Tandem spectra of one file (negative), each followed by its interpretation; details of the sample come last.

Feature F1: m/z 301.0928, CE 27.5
69.0345 (100) (C4H5O-)
79.0190 (3)
97.0295 (19) (C5H5O2-)
99.0088 (25) (C4H3O3-)
115.0764 (6) (C6H11O2-)
125.0243 (4) (C6H5O3-)
141.0194 (8) (C6H5O4-)
185.0090 (34) (C7H5O6-)
209.1182 (13)
301.0951 (7) (C13H17O8- (precursor))
Identity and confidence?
Likely formula C13H18O8 ([M-H]-, ion C13H17O8-).

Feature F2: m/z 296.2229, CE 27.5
57.0345 (1) (C3H5O-)
59.0137 (1) (C2H3O2-)
71.0501 (2) (C4H7O-)
87.0452 (2) (C4H7O2-)
98.0373 (23)
134.0472 (1)
219.0513 (2)
234.2227 (3) (C16H28N-)
237.0615 (1)
250.2173 (3) (C16H28NO-)
260.2011 (1)
276.1967 (3)
278.2123 (23) (C17H28NO2-)
279.2154 (1)
294.2063 (3)
296.2228 (100) (C17H30NO3- (precursor))
Best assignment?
Composition C17H30NO3-; not identified further.

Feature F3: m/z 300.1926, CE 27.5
59.0138 (11) (C2H3O2-)
73.0406 (17) (C2H5N2O-)
82.0662 (4)
83.0504 (4)
113.0609 (4) (C6H9O2-)
130.0873 (100) (C6H12NO2-)
137.0243 (3)
139.0871 (7) (C7H11N2O-)
141.1035 (7) (C7H13N2O-)
143.1188 (10) (C7H15N2O-)
169.0983 (21) (C8H13N2O2-)
179.1080 (4) (C11H15O2-)
197.1185 (6) (C11H17O3-)
199.1815 (34) (C11H23N2O-)
215.0708 (4)
241.1080 (25)
256.2031 (15) (C13H26N3O2-)
300.1927 (99) (C14H26N3O4- (precursor))
Identity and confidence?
Composition C14H26N3O4-; not identified further.

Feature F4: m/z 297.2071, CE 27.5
57.0345 (1) (C3H5O-)
59.0137 (2) (C2H3O2-)
64.0496 (1)
83.0503 (2) (C5H7O-)
111.0816 (7) (C7H11O-)
125.0969 (1) (C8H13O-)
127.0766 (4) (C7H11O2-)
139.1127 (2) (C9H15O-)
141.1281 (2) (C9H17O-)
155.1439 (1) (C10H19O-)
157.0871 (1) (C8H13O3-)
163.9909 (1)
171.1396 (1) (C10H19O2-)
172.2040 (1)
181.1598 (3) (C12H21O-)
181.1742 (1)
183.1398 (1) (C11H19O2-)
185.1186 (1) (C10H17O3-)
186.0901 (1)
209.0979 (2)
225.2225 (1) (C15H29O-)
233.1911 (1) (C16H25O-)
235.2068 (9) (C16H27O-)
251.2015 (2) (C16H27O2-)
253.0870 (5)
253.2173 (2) (C16H29O2-)
254.0944 (5)
261.1862 (1) (C17H25O2-)
267.0664 (4)
279.1959 (7) (C17H27O3-)
281.0848 (1)
282.0888 (1)
297.2069 (100) (C17H29O4- (precursor))
Identity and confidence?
Composition C17H29O4-; not identified further. Class: Fatty Acyls.

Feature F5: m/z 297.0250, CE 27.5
59.0137 (4) (C2H3O2-)
65.0032 (4)
71.0138 (10) (C3H3O2-)
81.0345 (13) (C5H5O-)
93.0344 (6) (C6H5O-)
109.0296 (12) (C6H5O2-)
115.0038 (6) (C4H3O4-)
122.0009 (13)
123.0089 (5)
135.0284 (4)
135.0451 (14) (C8H7O2-)
137.0244 (88) (C7H5O3-)
155.0349 (24)
181.0142 (100) (C8H5O5-)
182.0176 (4)
Annotation?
Likely formula C12H10O9 ([M-H]-, ion C12H9O9-).

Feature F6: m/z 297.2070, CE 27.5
59.0136 (1) (C2H3O2-)
97.0658 (1) (C6H9O-)
113.0972 (1) (C7H13O-)
115.0764 (2) (C6H11O2-)
125.0973 (1) (C8H13O-)
127.0765 (1) (C7H11O2-)
128.0845 (1)
153.1284 (3) (C10H17O-)
169.1234 (3) (C10H17O2-)
181.1233 (10) (C11H17O2-)
197.1183 (1) (C11H17O3-)
199.1338 (1) (C11H19O3-)
228.1371 (1)
235.2064 (1) (C16H27O-)
251.2019 (1) (C16H27O2-)
253.2177 (1) (C16H29O2-)
279.1965 (9) (C17H27O3-)
280.1979 (1)
282.0537 (1)
297.2069 (100) (C17H29O4- (precursor))
Best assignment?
Composition C17H29O4-; not identified further. Class: Fatty Acyls.

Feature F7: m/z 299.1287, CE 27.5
59.0138 (27) (C2H3O2-)
174.0689 (5)
174.9922 (11)
217.0028 (34)
225.0919 (4) (C15H13O2-)
235.0770 (3)
241.0866 (11) (C15H13O3-)
251.0712 (29) (C16H11O3-)
252.0788 (11) (C16H12O3-•)
253.0871 (15) (C16H13O3-)
254.0586 (20)
267.1031 (16) (C17H15O3-)
268.0734 (4)
269.0818 (84) (C16H13O4-)
270.0846 (4)
284.1054 (39) (C17H16O4-•)
285.1093 (3)
299.1286 (100) (C18H19O4- (precursor))
What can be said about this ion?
Composition C18H19O4-; not identified further.

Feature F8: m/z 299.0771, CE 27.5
137.0244 (100) (C7H5O3-)
299.0772 (11) (C13H15O8- (precursor))
Annotation?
Likely formula C13H16O8 ([M-H]-, ion C13H15O8-). Class: Organooxygen compounds.
Chance of each structure for C13H16O8 [M-H]-: Benzoic acid + 1O, O-Hex, O=C(O)c1ccc(OC2OC(CO)C(O)C(O)C2O)cc1: 15%; not listed: 85%

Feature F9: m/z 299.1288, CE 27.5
59.0138 (5) (C2H3O2-)
217.0028 (6)
225.0911 (5)
241.0866 (16) (C15H13O3-)
251.0718 (4)
253.0867 (15) (C16H13O3-)
254.0583 (25)
268.0747 (5)
269.0817 (100) (C16H13O4-)
270.0856 (5)
284.1051 (50) (C17H16O4-•)
299.1286 (98) (C18H19O4- (precursor))
Identity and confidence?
Composition C18H19O4-; not identified further.

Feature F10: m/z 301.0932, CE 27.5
93.0346 (6) (C6H5O-)
121.0296 (8) (C7H5O2-)
139.0401 (100) (C7H7O3-)
Annotation?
Likely formula C13H18O8 ([M-H]-, ion C13H17O8-). Class: Organooxygen compounds.
Chance of each structure for C13H18O8 [M-H]-: Calleryanin, OCc1ccc(OC2OC(CO)C(O)C(O)C2O)c(O)c1: 7%; OCc1ccc(O)c(OC2OC(CO)C(O)C(O)C2O)c1 (in silico): 3%; not listed: 90%

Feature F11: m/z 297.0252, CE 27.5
65.0032 (4)
71.0138 (13) (C3H3O2-)
81.0346 (13) (C5H5O-)
93.0347 (7) (C6H5O-)
109.0294 (13) (C6H5O2-)
115.0038 (4) (C4H3O4-)
122.0010 (13)
123.0090 (6)
135.0452 (14) (C8H7O2-)
137.0244 (100) (C7H5O3-)
155.0349 (25)
181.0142 (93) (C8H5O5-)
What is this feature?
Likely formula C12H10O9 ([M-H]-, ion C12H9O9-).

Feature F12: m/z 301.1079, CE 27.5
199.0768 (4) (C13H11O2-)
215.0713 (4)
228.0427 (46) (C13H8O4-•)
243.0660 (85) (C14H11O4-)
244.0692 (4)
271.0610 (100) (C15H11O5-)
272.0645 (5)
286.0846 (91) (C16H14O5-•)
287.0880 (6)
301.1088 (25) (C17H17O5- (precursor))
What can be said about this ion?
Composition C17H17O5-; not identified further.

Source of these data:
Organism listed for the study: Stemona japonica
Mass spectrometer: Q Exactive
Dataset: Reference metabolome of Stemona japonica, several tissues, redundant spectra removed
